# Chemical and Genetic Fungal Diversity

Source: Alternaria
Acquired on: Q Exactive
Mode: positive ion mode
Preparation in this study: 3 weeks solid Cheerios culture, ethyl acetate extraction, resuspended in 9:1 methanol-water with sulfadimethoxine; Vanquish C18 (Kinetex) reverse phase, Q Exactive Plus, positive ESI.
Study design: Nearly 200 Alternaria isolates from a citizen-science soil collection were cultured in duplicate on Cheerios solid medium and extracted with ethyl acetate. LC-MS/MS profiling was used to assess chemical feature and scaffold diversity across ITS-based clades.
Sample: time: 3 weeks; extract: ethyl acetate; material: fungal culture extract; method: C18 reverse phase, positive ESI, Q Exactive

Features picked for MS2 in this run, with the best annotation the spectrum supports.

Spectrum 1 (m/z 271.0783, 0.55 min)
69.0698; 3 | 81.0696; 6 <C6H9+> | 83.0854; 3 | 95.0854; 6 <C7H11+> | 109.1010; 4 | 121.1009; 3 | 136.0616; 5 | 165.0884; 3 | 194.0920; 10 | 203.0598; 3 | 209.0415; 32 <C8H10NaO5+> | 215.0700; 3 | 221.0693; 5 | 222.0871; 5 | 231.0533; 6 | 239.0520; 45 <C9H12NaO6+> | 243.0650; 3 | 249.0634; 6 | 253.0676; 90 <C10H14NaO6+> | 254.0708; 6 | 254.1132; 5 | 271.0781; 100 <C10H16NaO7+ (precursor)>
Result: Likely formula C10H16O7 ([M+Na]+, ion C10H16NaO7+). (p = 0.93)

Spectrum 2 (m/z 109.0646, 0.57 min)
53.0388; 56 <C4H5+> | 54.0421; 2 | 65.0385; 4 <C5H5+> | 67.0542; 10 <C5H7+> | 79.0540; 59 <C6H7+> | 80.0574; 3 | 81.0333; 73 <C5H5O+> | 81.0697; 100 <C6H9+> | 82.0365; 3 | 82.0729; 4 | 87.0038; 15 | 91.0540; 10 <C7H7+> | 94.0411; 9 | 107.0488; 6 | 109.0645; 90 <C7H9O+ (precursor)>
Result: The ion is C7H9O+. (p = 1.00)

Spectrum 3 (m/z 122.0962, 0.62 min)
67.0542; 8 <C5H7+> | 79.0541; 19 <C6H7+> | 80.0493; 2 | 81.0697; 2 | 93.0697; 6 <C7H9+> | 95.0489; 20 | 95.0853; 2 | 105.0335; 2 | 105.0696; 100 <C8H9+> | 106.0729; 7 | 122.0962; 5 <C8H12N+ (precursor)>
Result: The ion is C8H12N+. (p = 1.00)

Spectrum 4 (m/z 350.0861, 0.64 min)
60.0445; 100 <C2H6NO+> | 81.0333; 7 <C5H5O+> | 108.0440; 2 | 109.0282; 69 <C6H5O2+> | 110.0315; 3 | 136.0391; 3 | 137.0230; 28 <C7H5O3+> | 154.0494; 15 <C7H8NO3+> | 196.0600; 4
Result: Best ion formula, uncertain: C16H16NO8+. (p = 0.51)

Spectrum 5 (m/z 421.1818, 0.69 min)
109.0280; 5 <C6H5O2+> | 221.0778; 100 <C10H14NaO4+> | 222.0812; 11 | 223.0935; 62 <C10H16NaO4+> | 224.0971; 4
Result: Likely formula C20H30O8 ([M+Na]+, ion C20H30NaO8+). (p = 0.94).
Possible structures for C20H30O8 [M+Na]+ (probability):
- 0.17 CC(O)CC1CCC(=O)C=CC(=O)OC(CC(C)O)CCC(O)C=CC(=O)O1 (in silico)
- 0.83 not listed

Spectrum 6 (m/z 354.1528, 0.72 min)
79.0540; 6 <C6H7+> | 81.0333; 10 <C5H5O+> | 93.0696; 3 | 95.0854; 2 | 109.0281; 100 <C6H5O2+> | 110.0315; 6 | 121.1008; 5 <C9H13+> | 123.0435; 4 <C7H7O2+> | 137.0230; 30 <C7H5O3+> | 137.0956; 2 | 138.0266; 2 | 147.0802; 2 | 155.0335; 4 | 156.9868; 7 | 160.0124; 3 | 165.0905; 13 <C10H13O2+> | 177.0154; 6 | 183.0398; 2 | 183.1012; 27 <C10H15O3+> | 313.0309; 38 | 314.0346; 5 | 337.1271; 9 <C17H21O7+>
Result: Likely formula C17H20O7 ([M+NH4]+, ion C17H24NO7+). (p = 0.98)

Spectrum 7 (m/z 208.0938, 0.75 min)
79.0540; 25 <C6H7+> | 81.0333; 19 <C5H5O+> | 81.0697; 53 <C6H9+> | 84.9594; 25 | 93.0696; 31 <C7H9+> | 97.0644; 19 <C6H9O+> | 105.0695; 21 <C8H9+> | 107.0101; 41 <C4H4NaO2+> | 107.0852; 25 <C8H11+> | 108.0441; 25 <C6H6NO+> | 109.0282; 21 <C6H5O2+> | 119.0853; 19 <C9H11+> | 120.0805; 59 <C8H10N+> | 124.0730; 67 <C5H11NNaO+> | 147.1164; 21 | 149.0230; 60 | 151.0387; 28 | 162.0906; 33 | 167.0695; 23 <C9H11O3+> | 185.0116; 31 | 191.0689; 25 | 208.0940; 100 <C9H15NNaO3+ (precursor)>
Result: The ion is C9H15NNaO3+. Another ion of the same compound would help confirm this. (p = 0.93)

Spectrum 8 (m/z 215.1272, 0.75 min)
67.0542; 27 <C5H7+> | 81.0333; 18 <C5H5O+> | 91.0539; 15 <C7H7+> | 93.0696; 29 <C7H9+> | 95.0853; 17 <C7H11+> | 109.0281; 36 <C6H5O2+> | 109.1009; 73 <C8H13+> | 119.0852; 39 <C9H11+> | 123.0800; 25 <C8H11O+> | 137.0957; 50 <C9H13O+> | 147.0800; 30 <C10H11O+> | 151.0749; 17 <C9H11O2+> | 155.0335; 26 | 155.0697; 30 <C8H11O3+> | 165.0905; 100 <C10H13O2+> | 172.0963; 58 | 181.0854; 17 <C10H13O3+> | 183.1011; 42 <C10H15O3+> | 185.0116; 15 | 199.0959; 37 <C10H15O4+> | 201.1116; 57 <C10H17O4+> | 215.1270; 30 <C11H19O4+ (precursor)>
Result: Likely formula C11H18O4 ([M+H]+, ion C11H19O4+). (p = 0.96)
